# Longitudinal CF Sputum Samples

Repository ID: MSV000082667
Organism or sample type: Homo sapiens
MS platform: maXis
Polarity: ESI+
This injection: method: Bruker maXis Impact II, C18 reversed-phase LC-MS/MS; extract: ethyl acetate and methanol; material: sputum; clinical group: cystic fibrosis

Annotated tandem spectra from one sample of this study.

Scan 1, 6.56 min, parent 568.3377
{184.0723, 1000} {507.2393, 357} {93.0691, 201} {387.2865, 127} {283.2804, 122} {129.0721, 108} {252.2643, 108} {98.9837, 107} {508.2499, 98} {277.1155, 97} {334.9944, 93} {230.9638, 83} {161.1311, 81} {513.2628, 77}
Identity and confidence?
Ion formula C30H51NO7P+; adduct and structure open.
Peaks:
  93.0691 = C7H9+
  98.9837 = H4O4P+
  161.1311 = C12H17+
  184.0723 = C5H15NO4P+
  387.2865 = C25H39O3+

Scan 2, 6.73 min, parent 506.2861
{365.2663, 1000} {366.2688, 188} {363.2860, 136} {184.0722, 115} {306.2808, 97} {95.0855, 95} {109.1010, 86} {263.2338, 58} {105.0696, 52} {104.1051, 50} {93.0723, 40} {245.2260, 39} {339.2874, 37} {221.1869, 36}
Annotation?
Ion formula C24H45NO8P+; adduct and structure open. Likely class: Glycerophospholipids.
Peaks:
  95.0855 = C7H11+
  105.0696 = C8H9+
  109.1010 = C8H13+
  184.0722 = C5H15NO4P+
  263.2338 = C18H31O+
  363.2860 = C23H39O3+
  365.2663 = C22H37O4+

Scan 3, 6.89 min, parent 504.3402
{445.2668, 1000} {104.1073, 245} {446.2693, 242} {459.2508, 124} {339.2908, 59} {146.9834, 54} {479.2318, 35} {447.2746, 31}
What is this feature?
Ion C24H52NNaO6P+, likely [M+Na]+ of C24H52NO6P; structure open.
Peaks:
  104.1073 = C5H14NO+
  146.9834 = C4H4O4P+
  445.2668 = C21H43NaO6P+ (loss of C3H9N)

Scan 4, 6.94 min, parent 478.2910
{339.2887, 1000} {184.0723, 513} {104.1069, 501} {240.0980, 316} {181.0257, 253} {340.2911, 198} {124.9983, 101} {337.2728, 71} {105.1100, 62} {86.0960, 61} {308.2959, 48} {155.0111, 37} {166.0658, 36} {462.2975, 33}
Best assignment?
Best ion formula, uncertain: C23H45NO7P+.
Peaks:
  86.0960 = C5H12N+
  104.1069 = C5H14NO+
  124.9983 = C2H6O4P+
  181.0257 = C5H10O5P+
  184.0723 = C5H15NO4P+
  240.0980 = C8H19NO5P+
  337.2728 = C21H37O3+
  339.2887 = C21H39O3+

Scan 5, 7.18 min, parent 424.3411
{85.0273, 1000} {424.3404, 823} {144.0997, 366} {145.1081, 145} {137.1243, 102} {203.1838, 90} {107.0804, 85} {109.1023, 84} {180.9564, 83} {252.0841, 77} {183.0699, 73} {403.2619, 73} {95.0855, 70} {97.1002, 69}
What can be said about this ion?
Ion formula C25H46NO4+; adduct and structure open.
Peaks:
  85.0273 = C4H5O2+
  95.0855 = C7H11+
  97.1002 = C7H13+
  424.3404 = C25H46NO4+ precursor

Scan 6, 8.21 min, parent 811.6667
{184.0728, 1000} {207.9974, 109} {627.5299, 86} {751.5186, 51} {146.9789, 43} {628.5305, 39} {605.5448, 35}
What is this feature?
Ion C47H92N2O6P+, likely [M+H]+ of C47H91N2O6P; structure open. Likely class: Sphingolipids.
Peaks:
  184.0728 = C5H15NO4P+

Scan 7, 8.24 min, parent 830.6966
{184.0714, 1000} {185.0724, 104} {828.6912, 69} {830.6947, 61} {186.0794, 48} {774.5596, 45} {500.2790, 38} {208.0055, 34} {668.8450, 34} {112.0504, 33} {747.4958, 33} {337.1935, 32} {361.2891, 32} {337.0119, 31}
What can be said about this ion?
Lipid: PC O-40:1 (C48H96NO7P, [M+H]+).
Peaks:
  184.0714 = C5H15NO4P+
  830.6947 = C48H97NO7P+ precursor

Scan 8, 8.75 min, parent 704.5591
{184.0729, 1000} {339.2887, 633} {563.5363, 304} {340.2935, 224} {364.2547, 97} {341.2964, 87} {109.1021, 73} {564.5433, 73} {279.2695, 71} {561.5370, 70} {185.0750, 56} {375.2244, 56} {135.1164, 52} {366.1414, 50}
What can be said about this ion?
Ion formula C39H79NO7P+; adduct and structure open. Likely class: Glycerophospholipids.
Peaks:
  135.1164 = C10H15+
  184.0729 = C5H15NO4P+
  339.2887 = C21H39O3+
  563.5363 = C37H71O3+

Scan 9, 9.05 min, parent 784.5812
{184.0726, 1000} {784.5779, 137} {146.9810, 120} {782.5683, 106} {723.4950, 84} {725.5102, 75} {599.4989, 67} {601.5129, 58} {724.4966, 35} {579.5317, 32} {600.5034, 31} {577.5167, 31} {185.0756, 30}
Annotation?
Ion C44H83NO8P+, likely [M+H]+ of C44H82NO8P; structure open.
Peaks:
  184.0726 = C5H15NO4P+
  599.4989 = C39H67O4+
  601.5129 = C39H69O4+
  725.5102 = C41H74O8P+ (loss of C3H9N)
  784.5779 = C44H83NO8P+ precursor

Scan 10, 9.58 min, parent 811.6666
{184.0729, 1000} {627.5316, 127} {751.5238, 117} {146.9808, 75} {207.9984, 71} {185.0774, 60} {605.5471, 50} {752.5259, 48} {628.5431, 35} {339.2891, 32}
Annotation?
Ion C47H92N2O6P+, likely [M+H]+ of C47H91N2O6P; structure open.
Peaks:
  184.0729 = C5H15NO4P+
  207.9984 = C5H7NO6P+

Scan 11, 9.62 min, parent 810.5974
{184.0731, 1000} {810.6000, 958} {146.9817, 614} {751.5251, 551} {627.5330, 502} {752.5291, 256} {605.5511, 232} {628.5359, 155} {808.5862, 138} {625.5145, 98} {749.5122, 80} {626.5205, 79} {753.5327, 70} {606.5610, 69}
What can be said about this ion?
[M+Na]+ of C44H86NO8P. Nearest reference: PC 36:1; the fit is partial.
Peaks:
  146.9817 = C2H5NaO4P+
  627.5330 = C41H71O4+
  751.5251 = C41H77NaO8P+ (loss of C3H9N)
  810.6000 = C44H86NNaO8P+ precursor

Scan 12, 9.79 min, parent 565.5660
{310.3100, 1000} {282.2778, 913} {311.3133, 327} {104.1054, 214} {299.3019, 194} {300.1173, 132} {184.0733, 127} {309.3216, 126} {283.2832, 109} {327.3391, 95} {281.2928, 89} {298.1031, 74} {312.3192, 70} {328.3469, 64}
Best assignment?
Ion C36H73N2O2+, likely [M+H]+ of C36H72N2O2; structure open.
Ranked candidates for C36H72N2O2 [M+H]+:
  N-[2-(hexadecanoylamino)ethyl]octadecanamide, CCCCCCCCCCCCCCCCCC(=O)NCCNC(=O)CCCCCCCCCCCCCCC (60%)
  none of these (40%)
Peaks:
  104.1054 = C5H14NO+
  281.2928 = C18H37N2+
  282.2778 = C18H36NO+
  299.3019 = C18H39N2O+
  310.3100 = C20H40NO+

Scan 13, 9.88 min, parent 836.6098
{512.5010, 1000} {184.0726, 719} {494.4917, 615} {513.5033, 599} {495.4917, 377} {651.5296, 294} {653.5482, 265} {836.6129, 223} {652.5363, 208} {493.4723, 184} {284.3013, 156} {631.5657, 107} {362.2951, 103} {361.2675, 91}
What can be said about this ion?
Fragments are those of a phosphatidylcholine. Mass fits PC 40:5, C48H86NO8P, as [M+H]+.
Peaks:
  184.0726 = C5H15NO4P+
  493.4723 = C36H61+
  494.4917 = C32H64NO2+
  495.4917 = C36H63+
  512.5010 = C32H66NO3+
  513.5033 = C36H65O+
  836.6129 = C48H87NO8P+ precursor

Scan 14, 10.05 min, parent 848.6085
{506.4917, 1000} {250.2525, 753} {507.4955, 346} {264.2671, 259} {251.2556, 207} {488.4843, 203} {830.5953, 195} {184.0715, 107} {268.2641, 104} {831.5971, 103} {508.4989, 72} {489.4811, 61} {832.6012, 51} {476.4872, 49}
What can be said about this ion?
Ion C45H86NO13+, likely [M+H]+ of C45H85NO13; structure open.
Peaks:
  184.0715 = C9H12O4+•
  250.2525 = C17H32N+
  264.2671 = C18H34N+
  506.4917 = C33H64NO2+
  830.5953 = C45H84NO12+ (loss of H2O)
  831.5971 = C45H85NO12+•

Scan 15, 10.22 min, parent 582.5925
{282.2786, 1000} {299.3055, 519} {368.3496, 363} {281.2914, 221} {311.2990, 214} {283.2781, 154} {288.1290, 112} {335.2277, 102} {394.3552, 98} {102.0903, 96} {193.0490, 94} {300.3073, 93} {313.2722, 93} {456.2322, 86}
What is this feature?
Ion formula C36H76N3O2+; adduct and structure open. This ion alone may not settle the call.
Peaks:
  102.0903 = C5H12NO+
  282.2786 = C18H36NO+
  299.3055 = C18H39N2O+
  368.3496 = C23H46NO2+

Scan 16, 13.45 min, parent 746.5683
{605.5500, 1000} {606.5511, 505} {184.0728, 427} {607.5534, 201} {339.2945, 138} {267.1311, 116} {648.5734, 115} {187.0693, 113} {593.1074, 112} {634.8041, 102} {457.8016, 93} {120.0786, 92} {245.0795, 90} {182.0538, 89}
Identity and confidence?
Ion formula C41H81NO8P+; adduct and structure open.
Peaks:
  184.0728 = C5H15NO4P+
  245.0795 = C14H13O4+
  605.5500 = C39H73O4+
  606.5511 = C35H77NO4P+
